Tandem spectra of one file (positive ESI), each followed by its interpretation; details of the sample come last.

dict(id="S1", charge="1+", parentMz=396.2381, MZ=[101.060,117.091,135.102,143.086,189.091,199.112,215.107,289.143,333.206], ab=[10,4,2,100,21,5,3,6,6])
Composition C21H34NO6+; not identified further. Estimated probability 0.98. It comes off at 8.9 min.
Peak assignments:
101.060: C5H9O2+
117.091: C6H13O2+
143.086: C11H11+
189.091: C12H13O2+
199.112: C14H15O+
333.206: C20H29O4+

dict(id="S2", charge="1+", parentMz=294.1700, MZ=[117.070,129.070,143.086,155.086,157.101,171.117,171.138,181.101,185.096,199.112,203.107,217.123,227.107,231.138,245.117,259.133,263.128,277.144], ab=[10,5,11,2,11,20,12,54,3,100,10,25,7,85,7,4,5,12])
Composition C16H24NO4+; not identified further. Class: Prenol lipids. Estimated probability 1.00. It comes off at 8.9 min.
Peak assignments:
117.070: C9H9+
129.070: C10H9+
143.086: C11H11+
157.101: C12H13+
171.117: C13H15+
171.138: C10H19O2+
181.101: C14H13+
199.112: C14H15O+
203.107: C13H15O2+
217.123: C14H17O2+
227.107: C15H15O2+
231.138: C15H19O2+
245.117: C15H17O3+
259.133: C16H19O3+
263.128: C15H19O4+
277.144: C16H21O4+

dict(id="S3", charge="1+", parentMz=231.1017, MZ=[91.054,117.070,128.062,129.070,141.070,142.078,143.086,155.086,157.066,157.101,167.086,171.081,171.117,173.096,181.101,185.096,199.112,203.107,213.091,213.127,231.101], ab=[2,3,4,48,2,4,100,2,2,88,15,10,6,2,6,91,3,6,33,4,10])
Composition C14H15O3+; not identified further. Estimated probability 1.00. It comes off at 8.9 min.
Peak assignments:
129.070: C10H9+
143.086: C11H11+
157.101: C12H13+
167.086: C13H11+
171.081: C12H11O+
185.096: C13H13O+
203.107: C13H15O2+
213.091: C14H13O2+
231.101: precursor

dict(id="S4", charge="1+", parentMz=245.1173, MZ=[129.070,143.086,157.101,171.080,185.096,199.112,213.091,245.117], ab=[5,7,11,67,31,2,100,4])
Composition C15H17O3+; not identified further. Estimated probability 1.00. It comes off at 9.0 min.
Peak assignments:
129.070: C10H9+
143.086: C11H11+
157.101: C12H13+
171.080: C12H11O+
185.096: C13H13O+
213.091: C14H13O2+
245.117: precursor

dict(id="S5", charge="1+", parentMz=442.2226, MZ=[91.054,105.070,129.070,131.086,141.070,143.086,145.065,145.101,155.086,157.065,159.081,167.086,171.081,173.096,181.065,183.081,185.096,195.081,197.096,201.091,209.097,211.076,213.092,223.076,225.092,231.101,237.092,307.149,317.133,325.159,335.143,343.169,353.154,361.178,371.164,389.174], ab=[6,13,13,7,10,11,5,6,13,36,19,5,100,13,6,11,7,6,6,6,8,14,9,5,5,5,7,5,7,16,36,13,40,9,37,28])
Ion C25H32NO6+, likely [M+NH4]+ of C25H28O6; structure open. Estimated probability 0.91. It comes off at 9.0 min.
Peak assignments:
91.054: C7H7+
105.070: C8H9+
129.070: C10H9+
131.086: C10H11+
141.070: C11H9+
143.086: C11H11+
145.065: C10H9O+
145.101: C11H13+
155.086: C12H11+
157.065: C11H9O+
159.081: C11H11O+
167.086: C13H11+
171.081: C12H11O+
173.096: C12H13O+
181.065: C13H9O+
183.081: C13H11O+
185.096: C13H13O+
195.081: C14H11O+
197.096: C14H13O+
201.091: C13H13O2+
209.097: C15H13O+
211.076: C14H11O2+
213.092: C14H13O2+
223.076: C15H11O2+
225.092: C15H13O2+
231.101: C14H15O3+
237.092: C16H13O2+
307.149: C24H19+
325.159: C24H21O+
343.169: C24H23O2+
353.154: C25H21O2+
371.164: C25H23O3+
389.174: C25H25O4+

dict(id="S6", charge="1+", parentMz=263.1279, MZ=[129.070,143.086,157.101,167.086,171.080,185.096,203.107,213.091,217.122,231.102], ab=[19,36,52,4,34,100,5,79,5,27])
Composition C15H19O4+; not identified further. Estimated probability 1.00. It comes off at 9.0 min.
Peak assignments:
129.070: C10H9+
143.086: C11H11+
157.101: C12H13+
167.086: C13H11+
171.080: C12H11O+
185.096: C13H13O+
203.107: C13H15O2+
213.091: C14H13O2+
217.122: C14H17O2+
231.102: C14H15O3+

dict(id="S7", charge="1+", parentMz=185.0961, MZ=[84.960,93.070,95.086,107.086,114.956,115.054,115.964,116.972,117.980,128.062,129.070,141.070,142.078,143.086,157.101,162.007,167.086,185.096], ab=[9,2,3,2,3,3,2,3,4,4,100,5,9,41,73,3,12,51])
Composition C13H13O+; not identified further. Estimated probability 1.00. Co-elutes with S3, which gives this ion as a fragment: possibly formed in the source. It comes off at 9.0 min.
Peak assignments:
129.070: C10H9+
141.070: C11H9+
143.086: C11H11+
157.101: C12H13+
167.086: C13H11+
185.096: precursor

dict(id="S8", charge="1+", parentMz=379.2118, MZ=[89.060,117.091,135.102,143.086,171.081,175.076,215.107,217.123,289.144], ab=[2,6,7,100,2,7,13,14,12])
Ion C21H31O6+, likely [M+H]+ of C21H30O6; structure open. Estimated probability 0.88. It comes off at 9.0 min.
Peak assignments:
117.091: C6H13O2+
135.102: C6H15O3+
143.086: C11H11+
175.076: C11H11O2+
215.107: C14H15O2+
217.123: C14H17O2+
289.144: C17H21O4+

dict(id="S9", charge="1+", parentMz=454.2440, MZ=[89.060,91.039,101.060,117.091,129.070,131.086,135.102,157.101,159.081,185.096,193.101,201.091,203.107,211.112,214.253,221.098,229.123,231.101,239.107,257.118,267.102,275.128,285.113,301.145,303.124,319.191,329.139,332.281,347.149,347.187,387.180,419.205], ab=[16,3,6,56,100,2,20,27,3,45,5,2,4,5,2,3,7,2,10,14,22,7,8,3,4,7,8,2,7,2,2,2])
Ion C23H36NO8+, likely [M+NH4]+ of C23H32O8; structure open. Estimated probability 0.98. It comes off at 9.0 min.
Peak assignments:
89.060: C4H9O2+
101.060: C5H9O2+
117.091: C6H13O2+
129.070: C10H9+
135.102: C6H15O3+
157.101: C12H13+
185.096: C13H13O+
193.101: C15H13+
203.107: C13H15O2+
211.112: C15H15O+
229.123: C15H17O2+
239.107: C16H15O2+
275.128: C16H19O4+
319.191: C19H27O4+

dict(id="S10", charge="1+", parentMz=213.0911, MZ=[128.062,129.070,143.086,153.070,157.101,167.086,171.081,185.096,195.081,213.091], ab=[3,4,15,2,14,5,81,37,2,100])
Composition C14H13O2+; not identified further. Estimated probability 1.00. It comes off at 9.0 min.
Peak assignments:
129.070: C10H9+
143.086: C11H11+
157.101: C12H13+
167.086: C13H11+
171.081: C12H11O+
185.096: C13H13O+
213.091: precursor

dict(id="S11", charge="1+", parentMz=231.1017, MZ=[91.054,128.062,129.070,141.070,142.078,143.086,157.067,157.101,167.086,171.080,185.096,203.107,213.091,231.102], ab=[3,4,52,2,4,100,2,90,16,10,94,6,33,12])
Composition C14H15O3+; not identified further. Estimated probability 1.00. It comes off at 9.0 min.
Peak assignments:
129.070: C10H9+
143.086: C11H11+
157.101: C12H13+
167.086: C13H11+
171.080: C12H11O+
185.096: C13H13O+
203.107: C13H15O2+
213.091: C14H13O2+
231.102: precursor

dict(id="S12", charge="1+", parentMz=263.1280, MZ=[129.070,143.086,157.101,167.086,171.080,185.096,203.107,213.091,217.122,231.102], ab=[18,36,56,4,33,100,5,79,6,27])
Composition C15H19O4+; not identified further. Estimated probability 1.00. It comes off at 9.1 min.
Peak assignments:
129.070: C10H9+
143.086: C11H11+
157.101: C12H13+
167.086: C13H11+
171.080: C12H11O+
185.096: C13H13O+
203.107: C13H15O2+
213.091: C14H13O2+
217.122: C14H17O2+
231.102: C14H15O3+

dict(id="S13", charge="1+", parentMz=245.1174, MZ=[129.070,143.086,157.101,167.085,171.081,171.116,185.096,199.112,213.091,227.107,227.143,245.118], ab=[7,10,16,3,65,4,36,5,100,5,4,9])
Composition C15H17O3+; not identified further. Estimated probability 1.00. It comes off at 9.1 min.
Peak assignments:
129.070: C10H9+
143.086: C11H11+
157.101: C12H13+
171.081: C12H11O+
171.116: C13H15+
185.096: C13H13O+
199.112: C14H15O+
213.091: C14H13O2+
227.107: C15H15O2+
245.118: precursor

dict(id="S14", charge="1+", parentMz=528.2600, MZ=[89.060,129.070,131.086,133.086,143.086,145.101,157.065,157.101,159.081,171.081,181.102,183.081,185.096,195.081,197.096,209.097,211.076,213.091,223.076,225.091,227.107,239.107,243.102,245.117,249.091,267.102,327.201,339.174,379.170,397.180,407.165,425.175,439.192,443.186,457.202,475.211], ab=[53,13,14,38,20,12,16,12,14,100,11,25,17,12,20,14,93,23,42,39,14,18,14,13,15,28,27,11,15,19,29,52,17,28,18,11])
Ion C29H38NO8+, likely [M+NH4]+ of C29H34O8; structure open. Estimated probability 0.98. It comes off at 9.1 min.
Peak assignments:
129.070: C10H9+
131.086: C10H11+
143.086: C11H11+
145.101: C11H13+
157.065: C11H9O+
157.101: C12H13+
159.081: C11H11O+
171.081: C12H11O+
181.102: C14H13+
183.081: C13H11O+
185.096: C13H13O+
195.081: C14H11O+
197.096: C14H13O+
209.097: C15H13O+
211.076: C14H11O2+
213.091: C14H13O2+
223.076: C15H11O2+
225.091: C15H13O2+
227.107: C15H15O2+
239.107: C16H15O2+
243.102: C15H15O3+
245.117: C15H17O3+
249.091: C17H13O2+
267.102: C17H15O3+
379.170: C27H23O2+
397.180: C27H25O3+
425.175: C28H25O4+
439.192: C29H27O4+
443.186: C28H27O5+
457.202: C29H29O5+
475.211: C29H31O6+

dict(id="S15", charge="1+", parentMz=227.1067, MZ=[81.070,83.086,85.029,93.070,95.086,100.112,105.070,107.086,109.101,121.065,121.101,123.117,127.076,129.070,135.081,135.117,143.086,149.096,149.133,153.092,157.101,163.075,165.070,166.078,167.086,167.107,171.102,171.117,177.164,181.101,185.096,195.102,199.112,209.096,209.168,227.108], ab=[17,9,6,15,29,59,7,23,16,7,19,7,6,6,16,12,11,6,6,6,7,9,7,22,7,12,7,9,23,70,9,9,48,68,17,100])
Composition C15H15O2+; not identified further. Estimated probability 1.00. It comes off at 9.1 min.
Peak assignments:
81.070: C6H9+
85.029: C4H5O2+
93.070: C7H9+
95.086: C7H11+
105.070: C8H9+
107.086: C8H11+
121.065: C8H9O+
127.076: C7H11O2+
129.070: C10H9+
135.081: C9H11O+
143.086: C11H11+
157.101: C12H13+
163.075: C10H11O2+
165.070: C13H9+
166.078: C13H10+•
167.086: C13H11+
171.117: C13H15+
181.101: C14H13+
185.096: C13H13O+
199.112: C14H15O+
209.096: C15H13O+
227.108: precursor

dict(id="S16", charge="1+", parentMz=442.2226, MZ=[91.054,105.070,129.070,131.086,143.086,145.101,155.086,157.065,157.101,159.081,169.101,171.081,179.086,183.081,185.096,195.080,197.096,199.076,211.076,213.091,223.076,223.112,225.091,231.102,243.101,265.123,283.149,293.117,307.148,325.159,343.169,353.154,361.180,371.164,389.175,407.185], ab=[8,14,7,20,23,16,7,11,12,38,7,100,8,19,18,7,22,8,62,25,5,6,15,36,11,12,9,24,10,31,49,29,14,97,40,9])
Ion C25H32NO6+, likely [M+NH4]+ of C25H28O6; structure open. Estimated probability 0.98. It comes off at 9.1 min.
Peak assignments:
91.054: C7H7+
105.070: C8H9+
129.070: C10H9+
131.086: C10H11+
143.086: C11H11+
145.101: C11H13+
155.086: C12H11+
157.065: C11H9O+
157.101: C12H13+
159.081: C11H11O+
169.101: C13H13+
171.081: C12H11O+
179.086: C14H11+
183.081: C13H11O+
185.096: C13H13O+
195.080: C14H11O+
197.096: C14H13O+
199.076: C13H11O2+
211.076: C14H11O2+
213.091: C14H13O2+
223.076: C15H11O2+
223.112: C16H15O+
225.091: C15H13O2+
231.102: C14H15O3+
243.101: C15H15O3+
265.123: C18H17O2+
283.149: C22H19+
293.117: C19H17O3+
307.148: C24H19+
325.159: C24H21O+
343.169: C24H23O2+
353.154: C25H21O2+
361.180: C24H25O3+
371.164: C25H23O3+
389.175: C25H25O4+
407.185: C25H27O5+

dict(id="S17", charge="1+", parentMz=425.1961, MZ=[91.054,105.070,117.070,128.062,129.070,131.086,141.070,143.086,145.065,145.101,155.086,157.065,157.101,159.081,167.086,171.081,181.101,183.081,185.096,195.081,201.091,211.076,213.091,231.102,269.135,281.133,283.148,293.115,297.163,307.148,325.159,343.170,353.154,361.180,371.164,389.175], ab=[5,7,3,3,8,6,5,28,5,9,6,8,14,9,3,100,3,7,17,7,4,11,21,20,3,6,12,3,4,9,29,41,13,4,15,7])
Composition C25H29O6+; not identified further. Estimated probability 0.99. It comes off at 9.1 min.
Peak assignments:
91.054: C7H7+
105.070: C8H9+
129.070: C10H9+
131.086: C10H11+
141.070: C11H9+
143.086: C11H11+
145.065: C10H9O+
145.101: C11H13+
155.086: C12H11+
157.065: C11H9O+
157.101: C12H13+
159.081: C11H11O+
171.081: C12H11O+
183.081: C13H11O+
185.096: C13H13O+
195.081: C14H11O+
201.091: C13H13O2+
211.076: C14H11O2+
213.091: C14H13O2+
231.102: C14H15O3+
281.133: C22H17+
283.148: C22H19+
307.148: C24H19+
325.159: C24H21O+
343.170: C24H23O2+
353.154: C25H21O2+
361.180: C24H25O3+
371.164: C25H23O3+
389.175: C25H25O4+

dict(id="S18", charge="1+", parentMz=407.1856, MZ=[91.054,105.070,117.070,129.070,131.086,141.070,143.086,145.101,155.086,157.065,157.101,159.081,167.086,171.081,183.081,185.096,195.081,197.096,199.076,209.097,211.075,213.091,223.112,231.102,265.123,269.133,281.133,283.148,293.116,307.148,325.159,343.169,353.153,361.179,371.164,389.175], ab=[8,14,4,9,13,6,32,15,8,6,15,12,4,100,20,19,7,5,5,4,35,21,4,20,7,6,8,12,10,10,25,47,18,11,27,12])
Composition C25H27O5+; not identified further. Estimated probability 1.00. It comes off at 9.1 min.
Peak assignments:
91.054: C7H7+
105.070: C8H9+
117.070: C9H9+
129.070: C10H9+
131.086: C10H11+
141.070: C11H9+
143.086: C11H11+
145.101: C11H13+
155.086: C12H11+
157.065: C11H9O+
157.101: C12H13+
159.081: C11H11O+
167.086: C13H11+
171.081: C12H11O+
183.081: C13H11O+
185.096: C13H13O+
195.081: C14H11O+
197.096: C14H13O+
199.076: C13H11O2+
209.097: C15H13O+
211.075: C14H11O2+
213.091: C14H13O2+
223.112: C16H15O+
231.102: C14H15O3+
265.123: C18H17O2+
269.133: C21H17+
281.133: C22H17+
283.148: C22H19+
307.148: C24H19+
325.159: C24H21O+
343.169: C24H23O2+
353.153: C25H21O2+
361.179: C24H25O3+
371.164: C25H23O3+
389.175: C25H25O4+

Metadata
Source given for the study: environmental samples
Instrument: Q Exactive
Preparation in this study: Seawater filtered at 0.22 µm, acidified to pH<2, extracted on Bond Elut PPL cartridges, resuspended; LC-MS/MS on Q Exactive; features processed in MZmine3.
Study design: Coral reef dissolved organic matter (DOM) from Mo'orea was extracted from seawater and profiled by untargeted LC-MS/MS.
Method: Q Exactive LC-MS/MS, PPL extract
Setting: coral reef, Mo'orea
Material: seawater DOM (PPL extract)
Title: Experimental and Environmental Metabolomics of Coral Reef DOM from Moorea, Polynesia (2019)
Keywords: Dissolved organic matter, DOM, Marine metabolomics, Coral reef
